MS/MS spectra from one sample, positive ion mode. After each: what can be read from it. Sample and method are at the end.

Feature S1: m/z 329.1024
81.070:2[C6H9+] 109.101:2 121.029:1 202.085:3 203.088:2 220.911:1 291.797:1 295.050:2 299.055:38[C16H11O6+ (loss of C2H6)] 300.059:7 314.078:10[C17H14O6+•] 329.102:100[precursor]
Call: Likely formula C18H16O6 ([M+H]+, ion C18H17O6+). Class: Flavonoids. Confidence 0.95. tR 3.6 min.
Chance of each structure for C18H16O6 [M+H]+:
0.20 COc1cc(OC)c2c(=O)cc(-c3ccc(O)cc3)oc2c1OC (in silico)
0.03 2-(4-hydroxyphenyl)-6,7,8-trimethoxychromen-4-one, COc1cc2c(=O)cc(-c3ccc(O)cc3)oc2c(OC)c1OC
0.77 other

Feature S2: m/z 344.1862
84.081:25[C5H10N+] 86.097:24[C5H12N+] 89.060:26 95.049:17[C6H7O+] 95.086:9[C7H11+] 102.092:24[C5H12NO+] 112.076:20[C6H10NO+] 128.071:19[C6H10NO2+] 131.050:37[C9H7O+] 133.087:15 147.044:32[C9H7O2+] 149.060:100[C9H9O2+] 150.064:15 157.086:8[C8H13O3+] 163.039:13[C9H7O3+] 165.055:34[C9H9O3+] 178.123:11[C11H16NO+] 180.139:98[C11H18NO+] 195.127:13[C11H17NO2+•] 202.085:9 325.152:11 344.186:66[precursor]
Call: Ion formula C20H26NO4+; adduct and structure open. Confidence 0.97. tR 3.6 min.

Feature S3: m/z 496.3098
70.066:10[C4H8N+] 81.070:4[C6H9+] 95.086:4 114.092:10[C6H12NO+] 124.113:6[C8H14N+] 126.128:7[C8H16N+] 145.102:5[C11H13+] 147.117:4 161.133:29[C12H17+] 205.086:5[C12H13O3+] 255.211:20[C19H27+] 256.215:5 353.179:5[C19H29O4S+] 380.331:13 381.336:4 398.342:100[C27H44NO+ (loss of H2O4S)] 399.346:32 416.353:43[C27H46NO2+ (loss of SO3)] 417.356:14 496.310:87[precursor]
Call: Likely formula C27H45NO5S ([M+H]+, ion C27H46NO5S+). Class: Steroids and steroid derivatives. Confidence 0.98. tR 3.6 min.
Chance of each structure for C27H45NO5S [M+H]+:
0.19 CC1CCC2(NC1)OC1CC3C4CCC5CC(OS(=O)(=O)O)CCC5(C)C4CCC3(C)C1C2C (in silico)
0.81 other

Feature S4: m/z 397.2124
180.102:18[C10H14NO2+] 272.128:100[C16H18NO3+] 273.132:18 303.171:8[C17H23N2O3+ (loss of C6H6O)]
Call: Ion formula C23H29N2O4+; adduct and structure open. Confidence 0.97. tR 3.7 min.

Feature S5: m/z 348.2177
79.055:5[C6H7+] 81.070:6[C6H9+] 83.086:5[C6H11+] 84.081:46[C5H10N+] 91.889:10 95.086:9[C7H11+] 102.092:100[C5H12NO+] 103.095:6 105.070:5[C8H9+] 123.044:11[C7H7O2+] 123.080:6[C8H11O+] 133.102:5[C10H13+] 149.060:9[C9H9O2+] 223.170:5[C14H23O2+] 225.082:19 226.090:8 275.201:6[C18H27O2+ (loss of C2H3NO2)] 276.204:6 277.218:6 293.212:9[C18H29O3+ (loss of C2HNO)] 294.215:5 348.217:45[precursor]
Call: Ion formula C20H30NO4+; adduct and structure open. Confidence 0.91. tR 3.7 min.

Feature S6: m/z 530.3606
53.070:4 66.989:4 67.058:4 69.090:4 83.061:5[C4H7N2+] 95.061:6[C5H7N2+] 108.008:5 110.072:80[C5H8N3+] 156.077:100[C6H10N3O2+] 231.134:6 267.790:5 494.338:10[C30H44N3O3+ (loss of 2 H2O)] 512.349:8[C30H46N3O4+ (loss of H2O)] 530.360:17[precursor]
Call: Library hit: His-CDCA; C30H47N3O5; [M+H]+; CC(CCC(=O)NC(Cc1c[nH]cn1)C(=O)O)C1CCC2C3C(O)CC4CC(O)CCC4(C)C3CCC12C. Could also be His-HDCA (CC(CCC(=O)NC(Cc1c[nH]cn1)C(=O)O)C1CCC2C3CC(O)C4CC(O)CCC4(C)C3CCC12C). tR 3.8 min.

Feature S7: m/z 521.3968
81.070:8[C6H9+] 84.081:100[C5H10N+] 86.097:12[C5H12N+] 91.890:8 95.086:8[C7H11+] 107.086:9[C8H11+] 119.086:7[C9H11+] 129.103:85[C6H13N2O+] 130.087:63[C6H12NO2+] 132.102:9[C6H14NO2+] 135.117:10[C10H15+] 147.113:57[C6H15N2O2+] 213.165:6[C16H21+] 215.180:11[C16H23+] 229.159:8[C16H21O+] 321.257:13 339.269:11 485.374:24[C30H49N2O3+ (loss of 2 H2O)] 486.379:10 503.385:25[C30H51N2O4+ (loss of H2O)] 504.390:9 521.397:78[precursor]
Call: Likely formula C30H52N2O5 ([M+H]+, ion C30H53N2O5+). Class: Steroids and steroid derivatives. Confidence 0.96. tR 3.8 min.

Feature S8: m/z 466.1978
81.070:9[C6H9+] 91.888:8 91.891:9 163.087:21[C9H11N2O+] 189.103:12[C11H13N2O+] 212.095:8[C13H12N2O+•] 225.103:9[C14H13N2O+] 239.118:11[C15H15N2O+] 271.108:13[C15H15N2O3+] 285.124:28[C16H17N2O3+] 287.139:15[C16H19N2O3+] 297.124:14[C17H17N2O3+] 299.139:23[C17H19N2O3+] 304.118:41[C16H18NO5+] 305.122:12 319.128:8[C16H19N2O5+] 331.130:12[C17H19N2O5+] 343.130:14[C18H19N2O5+] 391.153:11[C22H21N3O4+•] 406.177:24[C23H24N3O4+ (loss of C2H4O2)] 408.192:42[C23H26N3O4+ (loss of C2H2O2)] 466.198:100[precursor]
Call: Likely formula C25H27N3O6 ([M+H]+, ion C25H28N3O6+). Class: Tetrapyrroles and derivatives. Confidence 0.92. tR 3.8 min.
Chance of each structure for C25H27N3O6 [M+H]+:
0.29 Uroerythrin, C=CC1=C(C)C(=O)N=C1C=c1[nH]c(=Cc2[nH]c(O)c(C)c2CCC(=O)O)c(CCC(=O)O)c1C
0.25 C=CC1=C(C)C(=Cc2[nH]c(C=C3NC(=O)C(C)=C3CCC(=O)O)c(CCC(=O)O)c2C)NC1=O
0.46 other

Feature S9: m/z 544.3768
81.070:4[C6H9+] 95.086:5[C7H11+] 109.076:7[C6H9N2+] 124.087:55[C6H10N3+] 125.091:4 166.086:5[C9H12NO2+] 170.093:100[C7H12N3O2+] 171.096:9 180.102:5[C10H14NO2+] 255.258:3 353.157:3 406.213:6 421.236:5 508.356:4[C31H46N3O3+ (loss of 2 H2O)] 526.364:12[C31H48N3O4+ (loss of H2O)] 527.370:3 544.378:28[precursor]
Call: Likely formula C31H49N3O5 ([M+H]+, ion C31H50N3O5+). Class: Steroids and steroid derivatives. Confidence 0.96. tR 3.8 min.
Chance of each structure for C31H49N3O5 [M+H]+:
0.04 CC(CCC(=O)NC(Cc1cncn1C)C(=O)O)C1CCC2C3C(O)CC4CC(O)CCC4(C)C3CCC12C (in silico)
0.04 CC(CCC(=O)NC(Cc1cncn1C)C(=O)O)C1CCC2C3CCC4CC(O)CCC4(C)C3CC(O)C12C (in silico)
0.03 CC(CCC(=O)NC(Cc1cncn1C)C(=O)O)C1CCC2C3CC(O)C4CC(O)CCC4(C)C3CCC12C (in silico)
0.03 CC(CCC(=O)NC(Cc1cn(C)cn1)C(=O)O)C1CCC2C3C(O)CC4CC(O)CCC4(C)C3CCC12C (in silico)
0.86 other

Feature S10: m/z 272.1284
69.070:4 84.081:6[C5H10N+] 86.097:13[C5H12N+] 110.060:5[C6H8NO+] 112.076:7[C6H10NO+] 123.044:29[C7H7O2+] 133.065:5[C9H9O+] 138.055:3 143.050:3 147.044:11[C9H7O2+] 150.092:8[C9H12NO+] 152.107:5[C9H14NO+] 161.060:10[C10H9O2+] 171.044:8[C11H7O2+] 189.055:100[C11H9O3+ (loss of C5H9N)] 190.059:4 256.097:3 272.128:40[precursor]
Call: Likely formula C16H17NO3 ([M+H]+, ion C16H18NO3+). Confidence 0.75. tR 3.8 min.
Chance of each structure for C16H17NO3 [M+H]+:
0.15 O=C(C=CC=Cc1ccc(O)c(O)c1)N1C=CCCC1 (in silico)
0.85 other

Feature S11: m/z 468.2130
81.070:12[C6H9+] 95.086:12[C7H11+] 109.101:13[C8H13+] 121.101:9[C9H13+] 145.102:8[C11H13+] 243.149:10[C15H19N2O+] 271.108:16[C15H15N2O3+] 272.115:16 287.139:37[C16H19N2O3+] 289.155:14[C16H21N2O3+] 299.139:26[C17H19N2O3+] 331.129:11[C17H19N2O5+] 343.129:24[C18H19N2O5+] 344.133:9 390.182:14[C23H24N3O3+ (loss of C2H6O3)] 397.311:14 408.192:45[C23H26N3O4+ (loss of C2H4O2)] 409.196:12 415.321:21 433.329:9 450.202:9[C25H28N3O5+ (loss of H2O)] 468.213:100[precursor]
Call: Likely formula C25H29N3O6 ([M+H]+, ion C25H30N3O6+). Class: Tetrapyrroles and derivatives. Confidence 0.94. tR 3.9 min.

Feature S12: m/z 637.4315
71.050:59[C4H7O+] 85.029:100[C4H5O2+] 95.086:26[C7H11+] 119.086:20[C9H11+] 121.101:22[C9H13+] 129.055:28[C6H9O3+] 133.102:22[C10H13+] 145.102:24[C11H13+] 147.117:24[C11H15+] 159.117:27[C12H15+] 161.133:28[C12H17+] 173.133:25[C13H17+] 175.149:30[C13H19+] 187.149:28[C14H19+] 189.164:24[C14H21+] 201.164:32[C15H21+] 213.164:24[C16H21+] 231.175:22[C16H23O+] 419.331:22 437.342:54 438.346:24 455.352:43[C30H47O3+]
Call: Likely formula C36H60O9 ([M+H]+, ion C36H61O9+). Confidence 0.96. tR 3.9 min.

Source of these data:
Organism: Homo sapiens
MS platform: Q Exactive
Preparation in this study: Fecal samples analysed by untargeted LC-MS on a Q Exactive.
Clinical group: inflammatory bowel disease
Material: feces
Title: IBD Stool Samples Metabolomics
Keywords: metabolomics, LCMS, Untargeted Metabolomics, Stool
